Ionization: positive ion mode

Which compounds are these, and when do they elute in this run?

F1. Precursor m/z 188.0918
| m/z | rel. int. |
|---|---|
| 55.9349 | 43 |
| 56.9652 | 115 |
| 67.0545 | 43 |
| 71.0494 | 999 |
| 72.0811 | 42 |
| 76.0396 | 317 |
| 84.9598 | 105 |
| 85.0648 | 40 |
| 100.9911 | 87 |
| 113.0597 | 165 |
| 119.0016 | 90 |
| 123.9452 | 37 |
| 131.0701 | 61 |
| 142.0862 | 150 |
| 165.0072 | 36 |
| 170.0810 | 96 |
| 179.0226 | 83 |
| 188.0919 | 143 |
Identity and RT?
Ion formula C8H14NO4+; adduct and structure open. Likely class: Carboxylic acids and derivatives. It comes off at 0.6 min.
Possible structures for C8H13NO4 [M+H]+ (probability): CCCC(=O)CC(=O)NCC(=O)O (in silico) 8%; 2-[[2-(oxolan-2-yl)acetyl]amino]acetic acid, O=C(O)CNC(=O)CC1CCCO1 7%; other 85%
Assigned peaks: 67.0545 C5H7+; 71.0494 C4H7O+; 72.0811 C4H10N+; 76.0396 C2H6NO2+; 113.0597 C6H9O2+ loss of C2H5NO2; 131.0701 C6H11O3+ loss of C2H3NO; 142.0862 C7H12NO2+ loss of CH2O2; 170.0810 C8H12NO3+ loss of H2O; 188.0919 C8H14NO4+ precursor

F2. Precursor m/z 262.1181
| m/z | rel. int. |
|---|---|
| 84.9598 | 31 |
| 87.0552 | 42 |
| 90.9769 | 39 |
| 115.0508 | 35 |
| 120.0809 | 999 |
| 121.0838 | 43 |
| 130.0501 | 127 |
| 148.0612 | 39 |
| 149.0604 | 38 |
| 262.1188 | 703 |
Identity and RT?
Ion C13H16N3O3+; neutral C13H15N3O3, RDBE 8; structure open. It comes off at 1.8 min.
Assigned peaks: 87.0552 C3H7N2O+; 120.0809 C8H10N+; 130.0501 C5H8NO3+; 262.1188 C13H16N3O3+ precursor

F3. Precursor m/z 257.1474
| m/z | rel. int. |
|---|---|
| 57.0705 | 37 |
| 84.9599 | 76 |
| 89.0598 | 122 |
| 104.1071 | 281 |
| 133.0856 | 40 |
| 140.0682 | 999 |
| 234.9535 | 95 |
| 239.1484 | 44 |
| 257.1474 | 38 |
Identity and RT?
Ion formula C10H22N2NaO4+; adduct and structure open. It comes off at 1.1 min.
Assigned peaks: 89.0598 C4H9O2+; 104.1071 C5H14NO+; 133.0856 C6H13O3+; 140.0682 C5H11NNaO2+; 257.1474 C10H22N2NaO4+ precursor

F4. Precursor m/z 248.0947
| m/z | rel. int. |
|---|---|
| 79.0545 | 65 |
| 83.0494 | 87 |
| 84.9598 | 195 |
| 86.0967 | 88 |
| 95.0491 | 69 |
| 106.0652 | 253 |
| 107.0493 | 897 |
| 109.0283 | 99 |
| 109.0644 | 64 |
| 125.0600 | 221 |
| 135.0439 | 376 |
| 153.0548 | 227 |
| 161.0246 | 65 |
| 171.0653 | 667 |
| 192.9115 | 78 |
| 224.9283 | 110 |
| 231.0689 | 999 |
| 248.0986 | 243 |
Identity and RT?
Ion formula C10H18NO4S+; adduct and structure open. It comes off at 0.7 min.
Assigned peaks: 79.0545 C6H7+; 83.0494 C5H7O+; 95.0491 C6H7O+; 107.0493 C7H7O+; 109.0283 C6H5O2+; 109.0644 C7H9O+; 125.0600 C7H9O2+; 135.0439 C8H7O2+; 153.0548 C8H9O3+ loss of C2H9NOS; 171.0653 C8H11O4+ loss of C2H7NS; 231.0689 C10H15O4S+ loss of NH3

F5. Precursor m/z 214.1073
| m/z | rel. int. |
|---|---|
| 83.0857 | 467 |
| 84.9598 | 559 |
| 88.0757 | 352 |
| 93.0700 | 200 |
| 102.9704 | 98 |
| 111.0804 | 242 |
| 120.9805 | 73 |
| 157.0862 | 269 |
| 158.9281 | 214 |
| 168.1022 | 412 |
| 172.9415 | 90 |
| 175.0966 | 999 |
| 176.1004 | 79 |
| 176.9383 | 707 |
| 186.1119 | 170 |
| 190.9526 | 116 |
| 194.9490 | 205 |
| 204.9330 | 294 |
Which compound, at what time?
[M+H-H2O]+ of C10H17NO5: Suberyl glycine, O=C(O)CCCCCCC(=O)NCC(=O)O. Likely class: Carboxylic acids and derivatives. It comes off at 2.0 min.
Possible structures for C10H17NO5 [M+H-H2O]+ (probability): Suberyl glycine, O=C(O)CCCCCCC(=O)NCC(=O)O 91%; other 9%
Assigned peaks: 83.0857 C6H11+; 88.0757 C4H10NO+; 93.0700 C7H9+; 111.0804 C7H11O+; 157.0862 C8H13O3+ loss of C2H3NO; 168.1022 C9H14NO2+ loss of CH2O2; 175.0966 C8H15O4+ loss of C2HN; 186.1119 C9H16NO3+ loss of CO

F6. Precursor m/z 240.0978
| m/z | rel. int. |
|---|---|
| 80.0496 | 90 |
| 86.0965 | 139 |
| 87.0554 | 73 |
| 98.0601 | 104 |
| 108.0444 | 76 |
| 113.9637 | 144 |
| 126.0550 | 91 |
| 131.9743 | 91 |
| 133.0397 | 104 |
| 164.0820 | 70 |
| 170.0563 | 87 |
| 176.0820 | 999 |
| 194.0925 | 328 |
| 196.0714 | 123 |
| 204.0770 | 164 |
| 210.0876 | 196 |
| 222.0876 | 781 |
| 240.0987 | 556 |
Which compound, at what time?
Ion formula C10H14N3O4+; adduct and structure open. It comes off at 0.4 min.
Assigned peaks: 80.0496 C5H6N+; 87.0554 C3H7N2O+; 98.0601 C5H8NO+; 108.0444 C6H6NO+; 126.0550 C6H8NO2+; 133.0397 C7H5N2O+; 164.0820 C8H10N3O+ loss of C2H4O3; 170.0563 C6H8N3O3+ loss of C4H6O; 176.0820 C9H10N3O+ loss of CH2O2 + H2O; 194.0925 C9H12N3O2+ loss of CH2O2; 196.0714 C8H10N3O3+ loss of C2H4O; 204.0770 C10H10N3O2+ loss of 2 H2O; 210.0876 C9H12N3O3+ loss of CH2O; 222.0876 C10H12N3O3+ loss of H2O; 240.0987 C10H14N3O4+ precursor

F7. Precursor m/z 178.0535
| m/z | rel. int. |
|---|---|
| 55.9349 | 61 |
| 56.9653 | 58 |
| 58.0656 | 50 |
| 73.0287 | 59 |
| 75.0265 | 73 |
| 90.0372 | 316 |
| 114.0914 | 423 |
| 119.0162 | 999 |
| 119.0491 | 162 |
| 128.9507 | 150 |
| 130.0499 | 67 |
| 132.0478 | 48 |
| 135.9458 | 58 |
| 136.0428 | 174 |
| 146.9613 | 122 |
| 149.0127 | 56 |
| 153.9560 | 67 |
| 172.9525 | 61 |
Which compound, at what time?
C6H12NO3S+; most likely C6H11NO3S as [M+H]+. No structure assigned. Likely class: Carboxylic acids and derivatives. It comes off at 0.6 min.
Possible structures for C6H11NO3S [M+H]+ (probability): N-Acetyl-S-methyl-cysteine, CSCC(NC(C)=O)C(=O)O 38%; other 62%
Assigned peaks: 58.0656 C3H8N+; 73.0287 C3H5O2+; 75.0265 C3H7S+; 90.0372 C3H8NS+ loss of C3H4O3; 114.0914 C6H12NO+ loss of O2S; 119.0162 C4H7O2S+ loss of C2H5NO; 130.0499 C5H8NO3+ loss of CH4S; 132.0478 C5H10NOS+ loss of CH2O2; 136.0428 C4H10NO2S+ loss of C2H2O
